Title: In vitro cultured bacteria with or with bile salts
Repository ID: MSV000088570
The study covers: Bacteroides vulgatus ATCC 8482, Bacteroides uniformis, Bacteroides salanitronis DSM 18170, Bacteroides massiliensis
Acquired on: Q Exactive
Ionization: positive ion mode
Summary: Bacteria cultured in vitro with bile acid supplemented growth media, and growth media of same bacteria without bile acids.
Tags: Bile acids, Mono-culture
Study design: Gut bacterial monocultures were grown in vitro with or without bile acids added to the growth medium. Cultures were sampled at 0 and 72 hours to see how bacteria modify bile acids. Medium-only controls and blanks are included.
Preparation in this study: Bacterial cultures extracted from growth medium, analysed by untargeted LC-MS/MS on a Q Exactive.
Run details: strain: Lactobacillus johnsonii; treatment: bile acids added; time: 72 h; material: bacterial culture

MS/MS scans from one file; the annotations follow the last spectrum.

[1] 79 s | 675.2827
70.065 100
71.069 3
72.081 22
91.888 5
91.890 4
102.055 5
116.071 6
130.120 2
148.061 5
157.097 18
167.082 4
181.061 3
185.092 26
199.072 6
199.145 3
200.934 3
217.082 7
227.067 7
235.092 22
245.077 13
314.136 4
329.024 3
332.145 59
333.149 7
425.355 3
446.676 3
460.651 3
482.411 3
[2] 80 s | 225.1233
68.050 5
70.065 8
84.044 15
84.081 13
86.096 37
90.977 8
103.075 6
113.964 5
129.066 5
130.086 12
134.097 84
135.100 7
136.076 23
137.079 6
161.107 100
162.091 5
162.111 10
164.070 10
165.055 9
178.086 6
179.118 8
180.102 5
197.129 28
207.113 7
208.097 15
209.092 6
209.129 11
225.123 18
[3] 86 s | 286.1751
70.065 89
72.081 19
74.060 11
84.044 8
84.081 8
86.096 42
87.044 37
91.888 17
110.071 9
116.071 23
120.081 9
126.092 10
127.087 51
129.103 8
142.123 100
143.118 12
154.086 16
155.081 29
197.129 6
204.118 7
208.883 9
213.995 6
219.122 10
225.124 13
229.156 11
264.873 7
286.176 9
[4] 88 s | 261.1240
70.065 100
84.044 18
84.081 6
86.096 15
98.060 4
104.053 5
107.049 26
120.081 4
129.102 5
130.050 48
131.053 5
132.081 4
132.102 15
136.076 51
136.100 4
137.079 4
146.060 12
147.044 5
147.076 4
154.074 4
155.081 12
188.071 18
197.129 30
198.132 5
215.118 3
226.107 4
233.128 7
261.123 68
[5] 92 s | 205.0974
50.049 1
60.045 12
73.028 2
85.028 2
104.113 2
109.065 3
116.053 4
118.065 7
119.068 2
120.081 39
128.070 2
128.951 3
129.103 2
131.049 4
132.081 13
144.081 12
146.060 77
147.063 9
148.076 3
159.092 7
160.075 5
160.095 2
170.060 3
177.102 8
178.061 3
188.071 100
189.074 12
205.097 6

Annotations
1 (675.2827): Ion C27H43N6O14+, likely [M+H]+ of C27H42N6O14; structure open.
Ranked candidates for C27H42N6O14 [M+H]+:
- CC(C)C(NC(=O)C(CC(=O)O)NC(=O)C(N)CCC(=O)O)C(=O)N1CCCC1C(=O)NC(CO)C(=O)NC(CCC(=O)O)C(=O)O (in silico) (0.10)
- other (0.90)
Annotated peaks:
- 332.145 C13H22N3O7+
- 245.077 C9H13N2O6+
- 235.092 C8H15N2O6+
- 217.082 C8H13N2O5+
- 185.092 C8H13N2O3+
- 157.097 C7H13N2O2+
- 148.061 C5H10NO4+
- 116.071 C5H10NO2+
- 102.055 C4H8NO2+
- 72.081 C4H10N+
- 70.065 C4H8N+
2 (225.1233): Ion C11H17N2O3+, likely [M+H]+ of C11H16N2O3; structure open.
Annotated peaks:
- 225.123 precursor
- 209.092 C10H13N2O3+ (CH4 lost)
- 208.097 C11H14NO3+ (NH3 lost)
- 207.113 C11H15N2O2+ (H2O lost)
- 197.129 C10H17N2O2+ (CO lost)
- 180.102 C10H14NO2+ (CH3NO lost)
- 179.118 C10H15N2O+ (CH2O2 lost)
- 178.086 C10H12NO2+ (CH5NO lost)
- 165.055 C9H9O3+ (C2H8N2 lost)
- 164.070 C9H10NO2+ (C2H7NO lost)
- 162.091 C10H12NO+ (CH5NO2 lost)
- 161.107 C10H13N2+ (CH2O2 + H2O lost)
- 136.076 C8H10NO+ (C3H7NO2 lost)
- 134.097 C9H12N+ (C2H5NO3 lost)
- 130.086 C6H12NO2+ (C5H5NO lost)
- 129.066 C5H9N2O2+ (C6H8O lost)
- 103.075 C5H11O2+
- 86.096 C5H12N+
- 84.081 C5H10N+
- 84.044 C4H6NO+
- 70.065 C4H8N+
- 68.050 C4H6N+
3 (286.1751): Ion C13H24N3O4+, likely [M+H]+ of C13H23N3O4; structure open.
Annotated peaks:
- 286.176 precursor
- 225.124 C11H17N2O3+ (C2H7NO lost)
- 197.129 C10H17N2O2+ (C3H7NO2 lost)
- 155.081 C7H11N2O2+
- 154.086 C8H12NO2+
- 143.118 C7H15N2O+
- 142.123 C8H16NO+
- 129.103 C6H13N2O+
- 127.087 C6H11N2O+
- 126.092 C7H12NO+
- 120.081 C8H10N+
- 116.071 C5H10NO2+
- 110.071 C5H8N3+
- 87.044 C4H7O2+
- 86.096 C5H12N+
- 84.081 C5H10N+
- 84.044 C4H6NO+
- 74.060 C3H8NO+
- 72.081 C4H10N+
- 70.065 C4H8N+
4 (261.1240): cyclo(tyrosyl-prolyl), O=C1NC(Cc2ccc(O)cc2)C(=O)N2CCCC12 or a close isomer (C14H16N2O3, [M+H]+). Class: Carboxylic acids and derivatives.
Ranked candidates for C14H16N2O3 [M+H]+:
- cyclo(tyrosyl-prolyl), O=C1NC(Cc2ccc(O)cc2)C(=O)N2CCCC12 (1.00)
- other (0.00)
Annotated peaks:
- 261.123 precursor
- 233.128 C13H17N2O2+ (CO lost)
- 188.071 C11H10NO2+ (C3H7NO lost)
- 155.081 C7H11N2O2+
- 147.076 C5H11N2O3+
- 147.044 C9H7O2+
- 146.060 C9H8NO+
- 136.076 C8H10NO+
- 130.050 C5H8NO3+
- 129.102 C6H13N2O+
- 107.049 C7H7O+
- 98.060 C5H8NO+
- 86.096 C5H12N+
- 84.081 C5H10N+
- 84.044 C4H6NO+
- 70.065 C4H8N+
5 (205.0974): Tentative: Tryptophan (C11H12N2O2, [M+H]+), NC(Cc1c[nH]c2ccccc12)C(=O)O, or a close isomer. Could also be O=C(O)CNCc1c[nH]c2ccccc12. Class: Indoles and derivatives.
Annotated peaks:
- 205.097 precursor
- 188.071 C11H10NO2+ (NH3 lost)
- 170.060 C11H8NO+ (H2O + NH3 lost)
- 160.075 C10H10NO+ (CH3NO lost)
- 159.092 C10H11N2+ (CH2O2 lost)
- 146.060 C9H8NO+ (C2H5NO lost)
- 144.081 C10H10N+ (CH3NO2 lost)
- 132.081 C9H10N+ (C2H3NO2 lost)
- 118.065 C8H8N+ (C3H5NO2 lost)
